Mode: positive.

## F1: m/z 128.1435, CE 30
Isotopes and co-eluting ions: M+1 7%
128.1434:999[C8H18N+ precursor] 83.0856:507[C6H11+ (C2H7N lost)] 55.0546:187[C4H7+ (C4H11N lost)] 82.0651:34
Interpretation: Composition C8H18N+; not identified further. Class: Organonitrogen compounds. Estimated probability 1.00. Retention 2.6 min.

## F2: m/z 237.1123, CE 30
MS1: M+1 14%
85.0285:999[C4H5O2+ (C9H12O2 lost)] 177.0912:478[C11H13O2+ (C2H4O2 lost)] 135.0805:354[C9H11O+ (C4H6O3 lost)] 219.1017:320[C13H15O3+ (H2O lost)] 209.1173:316[C12H17O3+ (CO lost)] 125.0599:277[C7H9O2+ (C6H8O2 lost)] 153.0911:251[C9H13O2+ (C4H4O2 lost)] 237.1121:220[C13H17O4+ precursor] 83.0492:156[C5H7O+ (C8H10O3 lost)] 191.1068:135[C12H15O2+ (CH2O2 lost)] 195.1018:105[C11H15O3+ (C2H2O lost)] 153.0547:102[C8H9O3+ (C5H8O lost)] 159.0803:94[C11H11O+ (C2H6O3 lost)] 111.0441:81[C6H7O2+ (C7H10O2 lost)] 181.0497:69[C9H9O4+ (C4H8 lost)] 179.0708:58[C10H11O3+ (C3H6O lost)] 149.0961:52[C10H13O+ (C3H4O3 lost)] 145.0493:47[C6H9O4+ (C7H8 lost)] 127.0393:45[C6H7O3+ (C7H10O lost)] 213.9438:38
Interpretation: C13H17O4+; most likely C13H16O4 as [M+H]+. No structure assigned. Estimated probability 0.81. Retention 2.6 min.
Structure candidates for C13H16O4 [M+H]+, most likely first: CC1(C)CC(=O)C2=C(C1)OC1OC(=O)CC21C 0.08; CC1(C)CC(=O)C2=C(C1)OC1(C)OC(=O)CC21 0.05; not listed 0.87

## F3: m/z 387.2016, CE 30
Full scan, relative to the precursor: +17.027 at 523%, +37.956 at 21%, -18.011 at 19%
207.1380:999[C13H19O2+ (C6H12O6 lost)] 207.0655:436[C11H11O4+ (C8H20O4 lost)] 165.1275:365[C11H17O+] 149.0962:352[C10H13O+] 107.0856:350[C8H11+] 85.0286:334[C4H5O2+] 123.0806:271[C8H11O+] 189.1275:236[C13H17O+ (C6H14O7 lost)] 147.1170:228[C11H15+] 183.1385:184[C11H19O2+] 81.0699:175[C6H9+] 167.1066:165[C10H15O2+] 121.1010:153[C9H13+] 95.0491:151[C6H7O+] 146.0602:148 191.9907:133[C5H4O8+•] 175.0391:131[C10H7O3+] 127.0392:119[C6H7O3+] 225.1486:114[C13H21O3+ (C6H10O5 lost)] 163.1114:113[C11H15O+] 192.0655:110 145.0497:108[C6H9O4+] 387.2001:105[C19H31O8+ precursor] 174.0553:105 192.9930:102 97.0286:101[C5H5O2+] 125.0960:98[C8H13O+] 123.1172:91[C9H15+]
Interpretation: Composition C19H31O8+; not identified further. Estimated probability 1.00. Retention 2.6 min.
Structure candidates for C19H30O8 [M+H]+, most likely first: CC(=O)C=CC12OC1(C)CC(OC1OC(CO)C(O)C(O)C1O)CC2(C)C 0.12; not listed 0.88

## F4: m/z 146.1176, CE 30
86.0965:999[C5H12N+ (C2H4O2 lost)] 128.0491:170 55.0545:137[C4H7+ (C3H9NO2 lost)] 61.0109:125 101.0420:103 82.0650:101[C5H8N+ (C2H8O2 lost)] 87.0262:86 98.0601:81[C5H8NO+ (C2H8O lost)] 122.9694:70 121.9661:67 118.0650:62 81.0336:33
Interpretation: Composition C7H16NO2+; not identified further. Estimated probability 1.00. Retention 2.6 min.

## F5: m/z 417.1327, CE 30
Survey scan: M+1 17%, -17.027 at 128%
176.0707:999[C10H10NO2+] 238.0533:611[C11H12NO3S+ (C6H13NO5 lost)] 164.0165:406[C8H6NOS+] 204.0658:255[C11H10NO3+] 145.0521:202[C9H7NO+•] 146.0600:165[C9H8NO+] 207.0349:134[C10H9NO2S+•] 178.0321:80[C9H8NOS+] 85.0284:79[C4H5O2+] 160.0759:79[C10H10NO+] 173.0473:76 206.0271:62[C10H8NO2S+] 97.0286:32
Interpretation: C17H25N2O8S+; most likely C17H21NO8S as [M+NH4]+. No structure assigned. Estimated probability 0.96. Retention 2.6 min.

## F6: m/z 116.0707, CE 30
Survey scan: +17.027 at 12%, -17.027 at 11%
70.0653:999[C4H8N+ (CH2O2 lost)] 116.0708:612[C5H10NO2+ precursor] 98.0601:146[C5H8NO+ (H2O lost)] 55.0182:64[C3H3O+ (C2H7NO lost)]
Interpretation: Composition C5H10NO2+; not identified further. Possibly formed in the source. Estimated probability 1.00. Retention 2.7 min.

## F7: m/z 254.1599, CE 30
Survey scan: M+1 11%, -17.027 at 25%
85.0285:999[C4H5O2+ (C6H19NO4 lost)] 145.0496:758 127.0390:382[C6H7O3+ (C4H17NO3 lost)] 163.0603:223 97.0285:181[C5H5O2+ (C5H19NO4 lost)] 91.0390:93[C3H7O3+ (C7H17NO3 lost)] 69.0335:75[C4H5O+ (C6H19NO5 lost)] 109.0285:74[C6H5O2+ (C4H19NO4 lost)] 61.0287:50[C2H5O2+ (C8H19NO4 lost)] 91.0542:43[C7H7+ (C3H17NO6 lost)]
Interpretation: C10H24NO6+; most likely C10H20O6 as [M+NH4]+. No structure assigned. Estimated probability 0.99. Retention 2.7 min.
Structure candidates for C10H20O6 [M+NH4]+, most likely first: Butyl-a-glucopyranoside, CCCCOC1OC(CO)C(O)C(O)C1O 0.29; 2-butan-2-yloxy-6-(hydroxymethyl)oxane-3,4,5-triol, CCC(C)OC1OC(CO)C(O)C(O)C1O 0.09; 2-(hydroxymethyl)-6-(2-methylpropoxy)oxane-3,4,5-triol, CC(C)COC1OC(CO)C(O)C(O)C1O 0.07; n-butyl-beta-d-fructopyranoside, CCCCOC1(CO)OCC(O)C(O)C1O 0.03; not listed 0.52

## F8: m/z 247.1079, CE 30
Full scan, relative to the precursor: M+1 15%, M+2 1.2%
188.0707:999[C11H10NO2+ from *C(Cc1c[nH]c2ccccc12)C(=O)O] 201.1024:775[C12H13N2O+ (CH2O2 lost)] 159.0917:770[C10H11N2+ tryptophan immonium] 130.0652:272[C9H8N+ indolylmethyl (quinolinium)] 205.0974:220[C11H13N2O2+ (C2H2O lost)] 146.0600:134[C9H8NO+ (C4H7NO2 lost)] 187.0867:124[C11H11N2O+ (C2H4O2 lost)] 229.0985:87 170.0602:76[C11H8NO+ (C2H7NO2 lost)] 247.1077:61[C13H15N2O3+ precursor] 132.0810:60[C9H10N+ from *Cc1c[nH]c2ccccc12] 184.0756:35[C12H10NO+ (CH5NO2 lost)]
Interpretation: [M+H]+, C13H14N2O3, C(C)(O)=NC(Cc1c[nH]c2ccccc12)C(=O)O, N-Acetyltryptophan [level 2]. Retention 2.7 min.

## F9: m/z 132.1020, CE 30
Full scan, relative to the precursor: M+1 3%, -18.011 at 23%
72.0810:999[C4H10N+ (C2H4O2 lost)] 55.0546:60[C4H7+ (C2H7NO2 lost)] 132.1020:51[C6H14NO2+ precursor] 114.0553:43 117.1266:37 90.0903:34 72.0447:33
Interpretation: C6H14NO2+; most likely C6H13NO2 as [M+H]+. No structure assigned. Class: Carboxylic acids and derivatives. Estimated probability 0.98. Retention 2.7 min.

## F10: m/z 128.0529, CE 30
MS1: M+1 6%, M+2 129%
128.0529:999[C6H10NS+ precursor] 101.0421:557[C5H9S+ (HCN lost)] 86.0059:408[C3H4NS+ (C3H6 lost)] 61.0109:105[C2H5S+ (C4H5N lost)] 80.0497:71[C5H6N+ (CH4S lost)] 67.0544:66[C5H7+ (CH3NS lost)] 58.9953:63[C2H3S+ (C4H7N lost)] 82.0652:37[C5H8N+ (CH2S lost)] 53.0390:21 87.0264:18
Interpretation: Composition C6H10NS+; not identified further. Estimated probability 1.00. Retention 2.7 min.
Structure candidates for C6H9NS [M+H]+, most likely first: 2-methyl-1-methylsulfanylcyclopropane-1-carbonitrile, CSC1(C#N)CC1C 0.08; 2-methylsulfanylpent-4-enenitrile, C=CCC(C#N)SC 0.05; not listed 0.87

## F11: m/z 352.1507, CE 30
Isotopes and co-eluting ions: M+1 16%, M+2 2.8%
173.0711:999[C10H9N2O+ (C6H13NO5 lost)] 146.0602:100[C9H8NO+] 85.0285:85[C4H5O2+] 133.0524:60 145.0496:45[C6H9O4+]
Interpretation: C16H22N3O6+; most likely C16H18N2O6 as [M+NH4]+. No structure assigned. Estimated probability 0.99. Retention 2.8 min.
Structure candidates for C16H18N2O6 [M+NH4]+, most likely first: Cappariloside A, N#CCc1c[nH]c2cccc(OC3OC(CO)C(O)C(O)C3O)c12 0.23; N#CCc1c[nH]c2cc(OC3OC(CO)C(O)C(O)C3O)ccc12 0.08; not listed 0.69

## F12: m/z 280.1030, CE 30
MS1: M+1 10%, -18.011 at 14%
183.0654:999[C9H11O4+ (CH7NO4 lost)] 245.0657:520[C10H13O7+ (H2O + NH3 lost)] 165.0547:134[C9H9O3+ (CH9NO5 lost)] 215.2202:52 137.0600:44[C8H9O2+ (C2H9NO6 lost)]
Interpretation: C10H18NO8+; most likely C10H14O8 as [M+NH4]+. No structure assigned. Estimated probability 0.93. Retention 2.8 min.

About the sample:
Organism or sample type: Arabidopsis thaliana
Acquired on: Thermo Q Exactive HF hybrid Orbitrap
Method: HILIC amide, positive mode
Material: plant tissue
Dataset: Arabidopsis Nit1 knockout metabolomics
